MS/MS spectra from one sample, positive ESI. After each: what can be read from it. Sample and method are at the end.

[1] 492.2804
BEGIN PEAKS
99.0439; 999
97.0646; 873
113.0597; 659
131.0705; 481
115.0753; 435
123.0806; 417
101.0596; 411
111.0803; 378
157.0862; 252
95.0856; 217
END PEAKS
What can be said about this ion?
Main product ions: 99.0439 C5H7O2+, 97.0646 C6H9O+. Ion formula C23H42NO10+; adduct and structure open. Confidence 0.95. RT 289 s.

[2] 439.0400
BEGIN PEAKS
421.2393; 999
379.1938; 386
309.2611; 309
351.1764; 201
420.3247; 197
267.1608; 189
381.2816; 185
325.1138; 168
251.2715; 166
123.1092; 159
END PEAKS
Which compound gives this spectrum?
No confident match or formula. RT 190 s.

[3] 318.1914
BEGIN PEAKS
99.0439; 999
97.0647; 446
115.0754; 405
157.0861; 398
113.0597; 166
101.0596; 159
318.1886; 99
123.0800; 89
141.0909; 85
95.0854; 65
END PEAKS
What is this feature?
Main product ions: 157.0861 C8H13O3+, 115.0754 C6H11O2+, 113.0597 C6H9O2+, 101.0596 C5H9O2+, 99.0439 C5H7O2+, 97.0647 C6H9O+. Ion formula C15H28NO6+; adduct and structure open. Confidence 0.99. RT 227 s.

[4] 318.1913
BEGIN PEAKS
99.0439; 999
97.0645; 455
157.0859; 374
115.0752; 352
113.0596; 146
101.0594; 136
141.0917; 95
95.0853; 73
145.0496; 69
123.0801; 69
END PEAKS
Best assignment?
Peaks explained: 99.0439 C5H7O2+, 97.0645 C6H9O+. Likely formula C15H24O6 ([M+NH4]+, ion C15H28NO6+). Confidence 0.93. RT 339 s.

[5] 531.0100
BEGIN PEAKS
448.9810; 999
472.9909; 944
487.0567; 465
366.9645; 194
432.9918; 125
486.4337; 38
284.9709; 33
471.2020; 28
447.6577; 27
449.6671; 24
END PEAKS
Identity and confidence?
Unknown. RT 161 s.

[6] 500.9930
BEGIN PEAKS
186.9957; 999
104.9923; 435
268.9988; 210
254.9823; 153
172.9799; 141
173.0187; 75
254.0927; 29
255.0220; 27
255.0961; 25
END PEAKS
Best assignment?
Not annotated. RT 160 s.

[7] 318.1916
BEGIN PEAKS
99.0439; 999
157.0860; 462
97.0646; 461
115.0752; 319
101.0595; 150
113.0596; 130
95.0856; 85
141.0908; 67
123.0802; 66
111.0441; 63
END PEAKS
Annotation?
Likely formula C15H24O6 ([M+NH4]+, ion C15H28NO6+). Confidence 0.93. RT 329 s.

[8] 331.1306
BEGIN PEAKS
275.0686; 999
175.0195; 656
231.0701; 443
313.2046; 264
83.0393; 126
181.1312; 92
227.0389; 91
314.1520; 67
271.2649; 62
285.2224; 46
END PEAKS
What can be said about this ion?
Unassigned. RT 283 s.

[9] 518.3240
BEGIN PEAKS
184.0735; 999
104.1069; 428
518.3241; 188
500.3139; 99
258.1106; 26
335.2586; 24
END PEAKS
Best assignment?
Main product ions: 500.3139 C26H47NO6P+, 184.0735 C5H15NO4P+, 104.1069 C5H14NO+. [M+H]+ of LPC 18:3, C26H48NO7P (rule-based lipid annotation). RT 368 s.

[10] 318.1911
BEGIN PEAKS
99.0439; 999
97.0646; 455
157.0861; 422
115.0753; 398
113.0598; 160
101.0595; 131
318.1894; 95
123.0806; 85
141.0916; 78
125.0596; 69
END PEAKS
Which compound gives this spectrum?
Likely formula C15H24O6 ([M+NH4]+, ion C15H28NO6+). Confidence 0.93. RT 217 s.

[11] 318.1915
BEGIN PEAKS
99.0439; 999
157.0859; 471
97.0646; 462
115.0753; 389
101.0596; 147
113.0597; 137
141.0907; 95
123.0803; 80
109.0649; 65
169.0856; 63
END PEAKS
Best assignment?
Peaks explained: 157.0859 C8H13O3+, 99.0439 C5H7O2+, 97.0646 C6H9O+. Likely formula C15H24O6 ([M+NH4]+, ion C15H28NO6+). Confidence 0.93. RT 308 s.

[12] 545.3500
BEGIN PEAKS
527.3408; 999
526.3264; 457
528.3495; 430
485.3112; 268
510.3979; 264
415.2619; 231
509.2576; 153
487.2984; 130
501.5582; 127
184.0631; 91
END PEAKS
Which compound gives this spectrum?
Unknown. RT 360 s.

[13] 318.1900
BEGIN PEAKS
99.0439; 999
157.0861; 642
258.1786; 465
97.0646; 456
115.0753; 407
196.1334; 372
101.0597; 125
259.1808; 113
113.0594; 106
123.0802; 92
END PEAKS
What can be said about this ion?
Assigned ions: 157.0861 C8H13O3+, 99.0439 C5H7O2+, 97.0646 C6H9O+. Ion formula C15H28NO6+; adduct and structure open. Confidence 0.99. RT 208 s.

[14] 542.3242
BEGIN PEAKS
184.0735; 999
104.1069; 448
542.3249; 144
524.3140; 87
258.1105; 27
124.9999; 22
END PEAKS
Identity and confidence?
Lipid: LPC 20:5 (C28H48NO7P, [M+H]+). Double-bond position and branching are not determined. RT 360 s.

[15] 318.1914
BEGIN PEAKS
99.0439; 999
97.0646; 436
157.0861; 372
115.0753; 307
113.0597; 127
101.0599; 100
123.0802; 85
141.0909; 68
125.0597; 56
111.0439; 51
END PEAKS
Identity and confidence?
Ion formula C15H28NO6+; adduct and structure open. Confidence 0.99. RT 237 s.

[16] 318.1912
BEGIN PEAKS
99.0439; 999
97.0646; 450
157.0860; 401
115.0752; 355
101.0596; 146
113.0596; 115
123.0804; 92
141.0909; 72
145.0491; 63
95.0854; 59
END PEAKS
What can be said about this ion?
Main product ions: 157.0860 C8H13O3+, 115.0752 C6H11O2+, 113.0596 C6H9O2+, 101.0596 C5H9O2+, 99.0439 C5H7O2+, 97.0646 C6H9O+. Likely formula C15H24O6 ([M+NH4]+, ion C15H28NO6+). Confidence 0.93. RT 267 s.

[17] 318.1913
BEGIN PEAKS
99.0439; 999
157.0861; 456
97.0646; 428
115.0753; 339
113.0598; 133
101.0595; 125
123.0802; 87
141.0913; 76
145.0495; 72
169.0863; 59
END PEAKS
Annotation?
Fragments: 157.0861 C8H13O3+, 99.0439 C5H7O2+, 97.0646 C6H9O+. Ion formula C15H28NO6+; adduct and structure open. Confidence 0.99. RT 318 s.

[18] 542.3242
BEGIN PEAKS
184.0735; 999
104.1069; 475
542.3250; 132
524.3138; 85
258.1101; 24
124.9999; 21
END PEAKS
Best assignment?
Fragments: 524.3138 C28H47NO6P+, 184.0735 C5H15NO4P+, 104.1069 C5H14NO+. Lipid: LPC 20:5 (C28H48NO7P, [M+H]+). The chain is known only by its carbons and double bonds. RT 369 s.

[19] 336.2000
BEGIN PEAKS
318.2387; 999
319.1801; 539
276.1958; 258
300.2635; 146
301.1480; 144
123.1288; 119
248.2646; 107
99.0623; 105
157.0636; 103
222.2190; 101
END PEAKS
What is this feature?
No confident match or formula. RT 203 s.

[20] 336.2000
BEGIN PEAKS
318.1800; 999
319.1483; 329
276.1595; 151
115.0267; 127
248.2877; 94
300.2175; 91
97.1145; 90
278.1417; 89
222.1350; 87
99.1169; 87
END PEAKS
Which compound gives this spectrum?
Unknown. RT 307 s.

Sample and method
Mass spectrometer: LTQ Velos ETD
Method: LC-MS/MS lipidomics positive mode
Run type: pooled QC
Project: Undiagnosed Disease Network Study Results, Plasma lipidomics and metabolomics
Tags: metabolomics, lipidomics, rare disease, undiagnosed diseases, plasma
